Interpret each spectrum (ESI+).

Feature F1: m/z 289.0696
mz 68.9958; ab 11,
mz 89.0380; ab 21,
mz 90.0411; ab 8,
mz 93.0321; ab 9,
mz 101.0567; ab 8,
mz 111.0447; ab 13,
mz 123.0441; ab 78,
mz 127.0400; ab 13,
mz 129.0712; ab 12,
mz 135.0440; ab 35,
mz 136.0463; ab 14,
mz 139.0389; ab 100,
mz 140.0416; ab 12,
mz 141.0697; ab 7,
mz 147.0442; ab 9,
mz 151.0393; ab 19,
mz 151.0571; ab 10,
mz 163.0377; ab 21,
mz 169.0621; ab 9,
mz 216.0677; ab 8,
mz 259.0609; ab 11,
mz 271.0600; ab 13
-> Likely formula C15H12O6 ([M+H]+, ion C15H13O6+). RT 386 s.
Ranked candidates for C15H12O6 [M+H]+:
  O=C1Cc2c(O)cc(O)cc2OC1c1ccc(O)c(O)c1 (0.13)
  2-(3,4-dihydroxyphenyl)-4H-chromene-4,5,7-triol, Oc1cc(O)c2c(c1)OC(c1ccc(O)c(O)c1)=CC2O (0.06)
  4-(5,7-dihydroxy-2H-chromen-3-yl)benzene-1,2,3-triol, Oc1cc(O)c2c(c1)OCC(c1ccc(O)c(O)c1O)=C2 (0.03)
  other (0.78)
Fragment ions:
  271.0600: C15H11O5+ loss of H2O
  259.0609: C14H11O5+ loss of CH2O
  163.0377: C9H7O3+
  151.0393: C8H7O3+
  147.0442: C9H7O2+
  141.0697: C11H9+
  139.0389: C7H7O3+
  135.0440: C8H7O2+
  123.0441: C7H7O2+
  111.0447: C6H7O2+
  89.0380: C7H5+

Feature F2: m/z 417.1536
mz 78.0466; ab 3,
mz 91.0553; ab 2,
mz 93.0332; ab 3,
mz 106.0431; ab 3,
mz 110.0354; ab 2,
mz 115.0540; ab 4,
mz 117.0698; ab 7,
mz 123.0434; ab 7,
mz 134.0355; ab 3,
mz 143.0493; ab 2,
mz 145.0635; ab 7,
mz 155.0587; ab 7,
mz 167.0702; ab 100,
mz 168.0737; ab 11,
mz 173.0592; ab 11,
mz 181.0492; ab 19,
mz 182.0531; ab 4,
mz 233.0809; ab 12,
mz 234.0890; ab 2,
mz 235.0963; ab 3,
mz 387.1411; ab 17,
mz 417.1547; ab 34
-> Composition C22H25O8+; not identified further. RT 390 s.
Ranked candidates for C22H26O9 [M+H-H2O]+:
  Ciwujiatone, COc1cc(C(=O)C2COC(c3cc(OC)c(O)c(OC)c3)C2CO)cc(OC)c1O (0.34)
  other (0.66)
Fragment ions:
  417.1547: precursor
  387.1411: C21H23O7+ loss of CH2O
  233.0809: C13H13O4+
  181.0492: C9H9O4+
  173.0592: C11H9O2+
  167.0702: C9H11O3+
  145.0635: C10H9O+
  123.0434: C7H7O2+
  117.0698: C9H9+

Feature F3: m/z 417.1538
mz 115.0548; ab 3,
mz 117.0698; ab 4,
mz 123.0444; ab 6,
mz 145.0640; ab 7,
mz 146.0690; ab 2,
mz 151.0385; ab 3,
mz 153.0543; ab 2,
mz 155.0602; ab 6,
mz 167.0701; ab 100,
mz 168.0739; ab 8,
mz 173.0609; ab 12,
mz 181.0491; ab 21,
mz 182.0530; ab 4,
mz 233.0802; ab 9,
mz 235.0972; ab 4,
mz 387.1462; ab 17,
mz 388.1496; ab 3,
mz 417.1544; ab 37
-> Composition C22H25O8+; not identified further. RT 390 s.
Ranked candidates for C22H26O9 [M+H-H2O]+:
  Ciwujiatone, COc1cc(C(=O)C2COC(c3cc(OC)c(O)c(OC)c3)C2CO)cc(OC)c1O (0.34)
  other (0.66)
Fragment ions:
  417.1544: precursor
  235.0972: C13H15O4+
  233.0802: C13H13O4+
  181.0491: C9H9O4+
  167.0701: C9H11O3+
  145.0640: C10H9O+
  123.0444: C7H7O2+

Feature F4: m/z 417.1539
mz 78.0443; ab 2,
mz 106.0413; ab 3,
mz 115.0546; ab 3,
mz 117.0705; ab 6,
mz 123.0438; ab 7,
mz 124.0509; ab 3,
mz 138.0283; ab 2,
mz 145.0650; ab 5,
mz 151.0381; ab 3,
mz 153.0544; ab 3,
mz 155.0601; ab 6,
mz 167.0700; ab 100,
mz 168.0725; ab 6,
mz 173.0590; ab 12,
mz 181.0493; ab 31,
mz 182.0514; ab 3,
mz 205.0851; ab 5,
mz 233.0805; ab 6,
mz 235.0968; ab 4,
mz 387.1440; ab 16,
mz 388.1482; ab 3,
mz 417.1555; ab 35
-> Composition C22H25O8+; not identified further. RT 391 s.
Ranked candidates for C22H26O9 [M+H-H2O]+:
  Ciwujiatone, COc1cc(C(=O)C2COC(c3cc(OC)c(O)c(OC)c3)C2CO)cc(OC)c1O (0.34)
  other (0.66)
Fragment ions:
  417.1555: precursor
  387.1440: C21H23O7+ loss of CH2O
  235.0968: C13H15O4+
  233.0805: C13H13O4+
  205.0851: C12H13O3+
  181.0493: C9H9O4+
  173.0590: C11H9O2+
  167.0700: C9H11O3+
  145.0650: C10H9O+
  123.0438: C7H7O2+
  117.0705: C9H9+

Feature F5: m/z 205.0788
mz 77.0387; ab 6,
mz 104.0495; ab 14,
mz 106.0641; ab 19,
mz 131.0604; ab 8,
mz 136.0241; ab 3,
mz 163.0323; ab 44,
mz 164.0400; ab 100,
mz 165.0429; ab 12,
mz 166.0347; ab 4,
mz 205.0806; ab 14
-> Likely formula C11H12N2S ([M+H]+, ion C11H13N2S+). RT 396 s.
Ranked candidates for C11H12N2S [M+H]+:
  6-methyl-2-prop-2-enylsulfanyl-1H-benzimidazole, C=CCSc1nc2ccc(C)cc2[nH]1 (0.38)
  4-methyl-2-prop-2-enylsulfanyl-1H-benzimidazole, C=CCSc1nc2c(C)cccc2[nH]1 (0.04)
  other (0.58)
Fragment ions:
  205.0806: precursor
  164.0400: C8H8N2S+•
  163.0323: C8H7N2S+ loss of C3H6
  131.0604: C8H7N2+ loss of C3H6S
  106.0641: C7H8N+ loss of C4H5NS
  104.0495: C7H6N+
  77.0387: C6H5+

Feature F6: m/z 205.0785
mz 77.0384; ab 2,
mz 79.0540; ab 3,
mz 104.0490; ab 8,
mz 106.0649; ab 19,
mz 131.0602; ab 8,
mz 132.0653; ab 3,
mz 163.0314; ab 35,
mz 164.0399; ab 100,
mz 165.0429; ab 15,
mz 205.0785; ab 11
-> Likely formula C11H12N2S ([M+H]+, ion C11H13N2S+). RT 396 s.
Ranked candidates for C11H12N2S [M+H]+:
  6-methyl-2-prop-2-enylsulfanyl-1H-benzimidazole, C=CCSc1nc2ccc(C)cc2[nH]1 (0.38)
  4-methyl-2-prop-2-enylsulfanyl-1H-benzimidazole, C=CCSc1nc2c(C)cccc2[nH]1 (0.04)
  other (0.58)
Fragment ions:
  205.0785: precursor
  164.0399: C8H8N2S+•
  163.0314: C8H7N2S+ loss of C3H6
  131.0602: C8H7N2+ loss of C3H6S
  106.0649: C7H8N+ loss of C4H5NS
  104.0490: C7H6N+

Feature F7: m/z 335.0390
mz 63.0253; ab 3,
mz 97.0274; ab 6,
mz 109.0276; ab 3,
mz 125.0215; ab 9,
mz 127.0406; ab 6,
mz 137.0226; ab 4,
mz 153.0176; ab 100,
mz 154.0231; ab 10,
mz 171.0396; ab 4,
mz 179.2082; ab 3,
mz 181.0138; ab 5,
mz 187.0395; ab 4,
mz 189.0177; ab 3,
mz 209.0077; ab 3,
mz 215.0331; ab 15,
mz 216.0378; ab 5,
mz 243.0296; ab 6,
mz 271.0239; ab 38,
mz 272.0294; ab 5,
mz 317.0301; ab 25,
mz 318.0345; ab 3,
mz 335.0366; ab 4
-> Likely formula C15H10O9 ([M+H]+, ion C15H11O9+). RT 397 s.
Fragment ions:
  335.0366: precursor
  317.0301: C15H9O8+ loss of H2O
  243.0296: C13H7O5+ loss of C2H4O4
  215.0331: C12H7O4+
  181.0138: C8H5O5+
  153.0176: C7H5O4+
  97.0274: C5H5O2+

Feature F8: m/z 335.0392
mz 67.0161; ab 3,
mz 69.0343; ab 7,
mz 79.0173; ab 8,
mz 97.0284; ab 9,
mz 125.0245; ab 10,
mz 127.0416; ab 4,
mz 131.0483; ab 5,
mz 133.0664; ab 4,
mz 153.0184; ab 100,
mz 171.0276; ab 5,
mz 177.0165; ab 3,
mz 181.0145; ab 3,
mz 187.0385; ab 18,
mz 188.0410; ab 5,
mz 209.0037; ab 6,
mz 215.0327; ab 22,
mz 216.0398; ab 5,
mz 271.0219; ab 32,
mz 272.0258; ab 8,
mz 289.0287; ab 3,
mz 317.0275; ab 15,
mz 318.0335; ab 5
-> Likely formula C15H10O9 ([M+H]+, ion C15H11O9+). RT 398 s.
Fragment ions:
  317.0275: C15H9O8+ loss of H2O
  215.0327: C12H7O4+
  187.0385: C11H7O3+
  171.0276: C7H7O5+
  153.0184: C7H5O4+
  131.0483: C9H7O+
  97.0284: C5H5O2+
  79.0173: C5H3O+
  69.0343: C4H5O+

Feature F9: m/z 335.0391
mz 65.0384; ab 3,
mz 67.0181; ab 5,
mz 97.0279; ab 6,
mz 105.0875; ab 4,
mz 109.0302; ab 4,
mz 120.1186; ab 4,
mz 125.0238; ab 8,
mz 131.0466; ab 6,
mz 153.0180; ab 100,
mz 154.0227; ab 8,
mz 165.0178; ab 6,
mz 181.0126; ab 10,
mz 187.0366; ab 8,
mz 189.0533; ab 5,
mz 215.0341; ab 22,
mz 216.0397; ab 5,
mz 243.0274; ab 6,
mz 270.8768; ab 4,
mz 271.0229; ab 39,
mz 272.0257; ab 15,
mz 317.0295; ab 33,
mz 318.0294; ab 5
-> Likely formula C15H10O9 ([M+H]+, ion C15H11O9+). RT 398 s.
Fragment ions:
  317.0295: C15H9O8+ loss of H2O
  243.0274: C13H7O5+ loss of C2H4O4
  215.0341: C12H7O4+
  189.0533: C11H9O3+
  181.0126: C8H5O5+
  165.0178: C8H5O4+
  153.0180: C7H5O4+
  125.0238: C6H5O3+
  97.0279: C5H5O2+
  67.0181: C4H3O+

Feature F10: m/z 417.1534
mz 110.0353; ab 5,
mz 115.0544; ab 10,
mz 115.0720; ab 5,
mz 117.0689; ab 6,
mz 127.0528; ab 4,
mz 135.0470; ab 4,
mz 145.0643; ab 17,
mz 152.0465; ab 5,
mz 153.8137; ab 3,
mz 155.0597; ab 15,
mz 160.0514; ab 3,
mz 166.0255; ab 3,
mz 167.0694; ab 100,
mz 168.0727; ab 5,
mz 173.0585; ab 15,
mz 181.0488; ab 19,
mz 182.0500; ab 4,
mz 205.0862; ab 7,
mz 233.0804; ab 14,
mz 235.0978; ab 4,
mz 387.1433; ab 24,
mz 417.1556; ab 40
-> Composition C22H25O8+; not identified further. RT 403 s.
Ranked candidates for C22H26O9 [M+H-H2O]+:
  Ciwujiatone, COc1cc(C(=O)C2COC(c3cc(OC)c(O)c(OC)c3)C2CO)cc(OC)c1O (0.34)
  other (0.66)
Fragment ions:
  417.1556: precursor
  387.1433: C21H23O7+ loss of CH2O
  233.0804: C13H13O4+
  205.0862: C12H13O3+
  181.0488: C9H9O4+
  173.0585: C11H9O2+
  167.0694: C9H11O3+
  145.0643: C10H9O+
  117.0689: C9H9+
  115.0544: C9H7+

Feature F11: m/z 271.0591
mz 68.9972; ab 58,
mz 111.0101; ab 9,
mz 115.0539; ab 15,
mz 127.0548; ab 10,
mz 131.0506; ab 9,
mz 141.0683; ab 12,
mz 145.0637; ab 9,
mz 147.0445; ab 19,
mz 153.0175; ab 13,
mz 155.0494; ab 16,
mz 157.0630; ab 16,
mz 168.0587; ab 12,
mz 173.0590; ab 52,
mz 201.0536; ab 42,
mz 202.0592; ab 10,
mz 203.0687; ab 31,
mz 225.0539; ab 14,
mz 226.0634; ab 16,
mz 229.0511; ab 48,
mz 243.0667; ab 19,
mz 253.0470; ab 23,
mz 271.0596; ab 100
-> Composition C15H11O5+; not identified further. RT 403 s.
Fragment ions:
  271.0596: precursor
  225.0539: C14H9O3+ loss of CH2O2
  201.0536: C12H9O3+ loss of C3H2O2
  173.0590: C11H9O2+ loss of C4H2O3
  155.0494: C11H7O+
  153.0175: C7H5O4+
  147.0445: C9H7O2+
  127.0548: C10H7+
  115.0539: C9H7+
  68.9972: C3HO2+

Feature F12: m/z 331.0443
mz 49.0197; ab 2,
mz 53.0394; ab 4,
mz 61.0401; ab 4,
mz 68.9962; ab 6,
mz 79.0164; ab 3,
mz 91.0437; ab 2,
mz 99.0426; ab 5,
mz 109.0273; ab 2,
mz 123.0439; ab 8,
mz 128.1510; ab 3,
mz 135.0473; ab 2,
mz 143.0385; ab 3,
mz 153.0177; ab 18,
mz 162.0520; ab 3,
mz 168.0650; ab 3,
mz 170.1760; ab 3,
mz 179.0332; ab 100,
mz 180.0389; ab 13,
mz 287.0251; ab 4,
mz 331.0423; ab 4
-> Likely formula C16H10O8 ([M+H]+, ion C16H11O8+). RT 404 s.
Fragment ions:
  331.0423: precursor
  179.0332: C9H7O4+
  153.0177: C7H5O4+
  68.9962: C3HO2+
  53.0394: C4H5+

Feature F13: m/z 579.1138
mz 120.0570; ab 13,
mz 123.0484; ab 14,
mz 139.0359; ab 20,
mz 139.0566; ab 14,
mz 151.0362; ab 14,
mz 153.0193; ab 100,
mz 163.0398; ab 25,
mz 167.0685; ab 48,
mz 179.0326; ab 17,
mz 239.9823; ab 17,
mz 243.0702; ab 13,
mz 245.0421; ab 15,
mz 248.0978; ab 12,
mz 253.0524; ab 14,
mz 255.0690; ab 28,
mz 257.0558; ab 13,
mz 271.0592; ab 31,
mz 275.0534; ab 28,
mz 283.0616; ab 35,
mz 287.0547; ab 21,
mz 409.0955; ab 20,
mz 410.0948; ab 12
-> Unassigned. RT 406 s.

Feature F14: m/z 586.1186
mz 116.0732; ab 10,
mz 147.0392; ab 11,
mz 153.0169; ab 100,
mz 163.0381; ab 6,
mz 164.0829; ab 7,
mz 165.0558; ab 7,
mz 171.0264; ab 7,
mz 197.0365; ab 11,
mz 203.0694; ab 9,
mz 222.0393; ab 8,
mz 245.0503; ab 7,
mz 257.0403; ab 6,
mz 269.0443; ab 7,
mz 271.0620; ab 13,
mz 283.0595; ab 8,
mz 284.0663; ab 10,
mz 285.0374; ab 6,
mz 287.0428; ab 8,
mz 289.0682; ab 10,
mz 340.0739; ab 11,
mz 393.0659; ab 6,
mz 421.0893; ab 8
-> Unassigned. RT 411 s.

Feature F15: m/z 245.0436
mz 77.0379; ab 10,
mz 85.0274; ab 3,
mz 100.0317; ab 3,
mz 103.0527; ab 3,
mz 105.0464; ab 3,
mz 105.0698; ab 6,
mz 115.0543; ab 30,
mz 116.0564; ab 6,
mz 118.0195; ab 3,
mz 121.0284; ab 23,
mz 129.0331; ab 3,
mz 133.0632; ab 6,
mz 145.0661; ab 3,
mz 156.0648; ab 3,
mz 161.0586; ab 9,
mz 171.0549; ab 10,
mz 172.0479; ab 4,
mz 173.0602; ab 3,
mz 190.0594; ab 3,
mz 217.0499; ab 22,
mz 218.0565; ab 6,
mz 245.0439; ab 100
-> Composition C13H9O5+; not identified further. Possibly formed in the source. RT 412 s.
Fragment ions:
  245.0439: precursor
  217.0499: C12H9O4+ loss of CO
  161.0586: C10H9O2+ loss of C3O3
  129.0331: C9H5O+
  121.0284: C7H5O2+
  115.0543: C9H7+
  77.0379: C6H5+

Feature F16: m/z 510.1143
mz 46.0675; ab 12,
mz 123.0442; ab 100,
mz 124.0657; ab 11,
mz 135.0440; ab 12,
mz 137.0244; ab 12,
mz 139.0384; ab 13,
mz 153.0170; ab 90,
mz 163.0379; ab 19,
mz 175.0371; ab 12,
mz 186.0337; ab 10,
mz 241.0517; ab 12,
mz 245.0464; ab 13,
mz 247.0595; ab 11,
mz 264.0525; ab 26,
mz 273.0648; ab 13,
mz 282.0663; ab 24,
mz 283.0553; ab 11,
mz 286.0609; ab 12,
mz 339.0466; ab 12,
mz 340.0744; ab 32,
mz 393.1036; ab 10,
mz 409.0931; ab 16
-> Unknown. RT 418 s.

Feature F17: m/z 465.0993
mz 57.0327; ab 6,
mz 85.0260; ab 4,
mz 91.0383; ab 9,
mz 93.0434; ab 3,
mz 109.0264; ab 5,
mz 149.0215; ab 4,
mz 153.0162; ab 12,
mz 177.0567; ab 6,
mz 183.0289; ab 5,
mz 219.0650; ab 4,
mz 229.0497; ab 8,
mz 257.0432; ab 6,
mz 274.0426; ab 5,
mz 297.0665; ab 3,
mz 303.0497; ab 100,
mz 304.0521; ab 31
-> Composition C21H21O12+; not identified further. RT 421 s.
Fragment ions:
  303.0497: C15H11O7+
  257.0432: C14H9O5+
  229.0497: C13H9O4+
  219.0650: C12H11O4+
  183.0289: C8H7O5+
  91.0383: C3H7O3+
  57.0327: C3H5O+

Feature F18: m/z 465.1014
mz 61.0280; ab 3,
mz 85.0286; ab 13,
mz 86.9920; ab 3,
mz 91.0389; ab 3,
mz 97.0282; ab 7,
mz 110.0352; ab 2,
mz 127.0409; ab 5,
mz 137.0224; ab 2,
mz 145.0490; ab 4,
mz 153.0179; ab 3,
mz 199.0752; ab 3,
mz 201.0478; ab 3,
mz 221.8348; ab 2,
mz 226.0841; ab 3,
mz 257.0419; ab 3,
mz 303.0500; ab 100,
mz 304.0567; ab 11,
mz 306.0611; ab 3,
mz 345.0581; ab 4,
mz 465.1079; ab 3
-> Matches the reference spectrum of Hyperoside. Formula C21H20O12, ion [M+H]+, structure O=c1c(OC2OC(CO)C(O)C(O)C2O)c(-c2ccc(O)c(O)c2)oc2cc(O)cc(O)c12. The spectrum does not separate it from Isoquercitroside (O=c1c(OC2OC(C(O)CO)C(O)C2O)c(-c2ccc(O)c(O)c2)oc2cc(O)cc(O)c12). RT 424 s.
Fragment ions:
  304.0567: C15H12O7+•
  303.0500: C15H11O7+
  153.0179: C7H5O4+
  97.0282: C5H5O2+
  85.0286: C4H5O2+

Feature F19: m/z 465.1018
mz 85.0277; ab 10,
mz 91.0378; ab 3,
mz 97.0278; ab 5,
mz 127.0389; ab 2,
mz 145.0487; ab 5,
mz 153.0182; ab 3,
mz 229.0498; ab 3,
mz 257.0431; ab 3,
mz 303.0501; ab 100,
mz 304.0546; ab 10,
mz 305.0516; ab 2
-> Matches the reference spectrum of Hyperoside. Formula C21H20O12, ion [M+H]+, structure OC1C(O)C(CO)OC(Oc2c(-c3ccc(O)c(O)c3)oc3cc(O)cc(O)c3c2=O)C1O. Alternative with the same formula: Isoquercitroside (O=c1c(OC2OC(C(O)CO)C(O)C2O)c(-c2ccc(O)c(O)c2)oc2cc(O)cc(O)c12). RT 425 s.
Fragment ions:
  303.0501: C15H11O7+
  257.0431: C14H9O5+
  229.0498: C13H9O4+
  153.0182: C7H5O4+
  97.0278: C5H5O2+
  91.0378: C3H7O3+
  85.0277: C4H5O2+

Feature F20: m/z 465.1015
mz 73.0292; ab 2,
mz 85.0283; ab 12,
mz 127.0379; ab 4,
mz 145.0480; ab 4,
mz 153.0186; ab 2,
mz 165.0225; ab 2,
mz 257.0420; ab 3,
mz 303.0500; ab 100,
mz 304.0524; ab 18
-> Neutral formula C21H20O12 ([M+H]+); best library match Hyperoside, SMILES O=c1c(OC2OC(CO)C(O)C(O)C2O)c(-c2ccc(O)c(O)c2)oc2cc(O)cc(O)c12. The spectrum does not separate it from Isoquercitroside (O=c1c(OC2OC(C(O)CO)C(O)C2O)c(-c2ccc(O)c(O)c2)oc2cc(O)cc(O)c12). RT 426 s.
Fragment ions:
  303.0500: C15H11O7+
  153.0186: C7H5O4+
  127.0379: C6H7O3+
  85.0283: C4H5O2+

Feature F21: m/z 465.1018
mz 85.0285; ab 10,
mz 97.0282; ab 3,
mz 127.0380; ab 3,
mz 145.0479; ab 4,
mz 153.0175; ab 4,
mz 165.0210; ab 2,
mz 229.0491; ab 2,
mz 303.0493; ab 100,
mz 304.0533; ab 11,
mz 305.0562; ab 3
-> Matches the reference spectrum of Hyperoside. Formula C21H20O12, ion [M+H]+, structure O=c1c(OC2OC(CO)C(O)C(O)C2O)c(-c2ccc(O)c(O)c2)oc2cc(O)cc(O)c12. The isomer Isoquercitroside (O=c1c(OC2OC(C(O)CO)C(O)C2O)c(-c2ccc(O)c(O)c2)oc2cc(O)cc(O)c12) fits about as well. RT 427 s.
Fragment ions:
  303.0493: C15H11O7+
  229.0491: C13H9O4+
  153.0175: C7H5O4+
  127.0380: C6H7O3+
  97.0282: C5H5O2+
  85.0285: C4H5O2+

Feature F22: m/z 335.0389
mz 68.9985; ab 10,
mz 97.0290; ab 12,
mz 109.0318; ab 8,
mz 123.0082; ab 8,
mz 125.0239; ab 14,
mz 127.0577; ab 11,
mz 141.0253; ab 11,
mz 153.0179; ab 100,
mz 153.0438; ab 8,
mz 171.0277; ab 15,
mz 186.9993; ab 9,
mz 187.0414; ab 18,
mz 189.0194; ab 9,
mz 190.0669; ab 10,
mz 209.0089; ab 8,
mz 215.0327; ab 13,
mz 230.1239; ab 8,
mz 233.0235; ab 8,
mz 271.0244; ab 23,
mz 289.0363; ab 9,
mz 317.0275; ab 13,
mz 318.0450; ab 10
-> Composition C15H11O9+; not identified further. RT 428 s.
Fragment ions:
  317.0275: C15H9O8+ loss of H2O
  215.0327: C12H7O4+
  171.0277: C7H7O5+
  153.0179: C7H5O4+
  125.0239: C6H5O3+
  97.0290: C5H5O2+

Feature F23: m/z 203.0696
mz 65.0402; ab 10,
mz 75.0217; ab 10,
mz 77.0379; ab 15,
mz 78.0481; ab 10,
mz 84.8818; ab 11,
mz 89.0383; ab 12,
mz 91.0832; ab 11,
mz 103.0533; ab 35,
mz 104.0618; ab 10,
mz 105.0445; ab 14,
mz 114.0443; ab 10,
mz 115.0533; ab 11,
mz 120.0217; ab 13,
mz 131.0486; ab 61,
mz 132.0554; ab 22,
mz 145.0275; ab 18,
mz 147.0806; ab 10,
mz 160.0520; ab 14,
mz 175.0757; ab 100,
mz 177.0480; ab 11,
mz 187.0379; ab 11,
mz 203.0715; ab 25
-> Composition C12H11O3+; not identified further. RT 428 s.
Fragment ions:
  203.0715: precursor
  187.0379: C11H7O3+ loss of CH4
  175.0757: C11H11O2+ loss of CO
  160.0520: C10H8O2+•
  147.0806: C10H11O+ loss of C2O2
  145.0275: C9H5O2+ loss of C3H6O
  131.0486: C9H7O+ loss of C3H4O2
  115.0533: C9H7+ loss of C3H4O3
  104.0618: C8H8+•
  103.0533: C8H7+
  89.0383: C7H5+
  77.0379: C6H5+

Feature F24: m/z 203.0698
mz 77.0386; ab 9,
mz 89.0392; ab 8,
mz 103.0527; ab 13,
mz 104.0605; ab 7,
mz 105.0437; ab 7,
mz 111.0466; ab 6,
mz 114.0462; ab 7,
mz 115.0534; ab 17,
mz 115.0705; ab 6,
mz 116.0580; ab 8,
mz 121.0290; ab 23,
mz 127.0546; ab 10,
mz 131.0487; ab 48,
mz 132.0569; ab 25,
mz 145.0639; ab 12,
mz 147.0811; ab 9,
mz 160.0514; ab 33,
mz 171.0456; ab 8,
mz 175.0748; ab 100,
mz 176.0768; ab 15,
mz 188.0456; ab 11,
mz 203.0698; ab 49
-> Composition C12H11O3+; not identified further. RT 430 s.
Fragment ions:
  203.0698: precursor
  188.0456: C11H8O3+•
  175.0748: C11H11O2+ loss of CO
  160.0514: C10H8O2+•
  145.0639: C10H9O+ loss of C2H2O2
  132.0569: C9H8O+•
  131.0487: C9H7O+ loss of C3H4O2
  127.0546: C10H7+ loss of C2H4O3
  121.0290: C7H5O2+ loss of C5H6O
  115.0534: C9H7+ loss of C3H4O3
  89.0392: C7H5+
  77.0386: C6H5+

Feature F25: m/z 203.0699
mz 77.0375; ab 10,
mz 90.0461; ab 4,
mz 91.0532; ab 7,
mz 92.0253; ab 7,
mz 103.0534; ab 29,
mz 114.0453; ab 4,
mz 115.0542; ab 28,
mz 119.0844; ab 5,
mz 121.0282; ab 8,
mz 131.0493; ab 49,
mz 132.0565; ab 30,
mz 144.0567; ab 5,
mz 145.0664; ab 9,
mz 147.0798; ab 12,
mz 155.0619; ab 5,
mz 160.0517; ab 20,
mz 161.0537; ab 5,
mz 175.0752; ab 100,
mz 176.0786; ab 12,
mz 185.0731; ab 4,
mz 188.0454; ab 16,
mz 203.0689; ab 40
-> Composition C12H11O3+; not identified further. RT 431 s.
Fragment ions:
  203.0689: precursor
  188.0454: C11H8O3+•
  175.0752: C11H11O2+ loss of CO
  160.0517: C10H8O2+•
  147.0798: C10H11O+ loss of C2O2
  132.0565: C9H8O+•
  131.0493: C9H7O+ loss of C3H4O2
  121.0282: C7H5O2+ loss of C5H6O
  119.0844: C9H11+ loss of C3O3
  115.0542: C9H7+ loss of C3H4O3
  103.0534: C8H7+
  91.0532: C7H7+
  77.0375: C6H5+

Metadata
Source: Nepenthes x ventrata
Instrument: Bruker Daltonics maXis series
This injection: treatment: fed Drosophila melanogaster; method: concentrated injection, positive mode; time: 72 h; extract: polar (methanol buffer); material: leaf blade
Dataset: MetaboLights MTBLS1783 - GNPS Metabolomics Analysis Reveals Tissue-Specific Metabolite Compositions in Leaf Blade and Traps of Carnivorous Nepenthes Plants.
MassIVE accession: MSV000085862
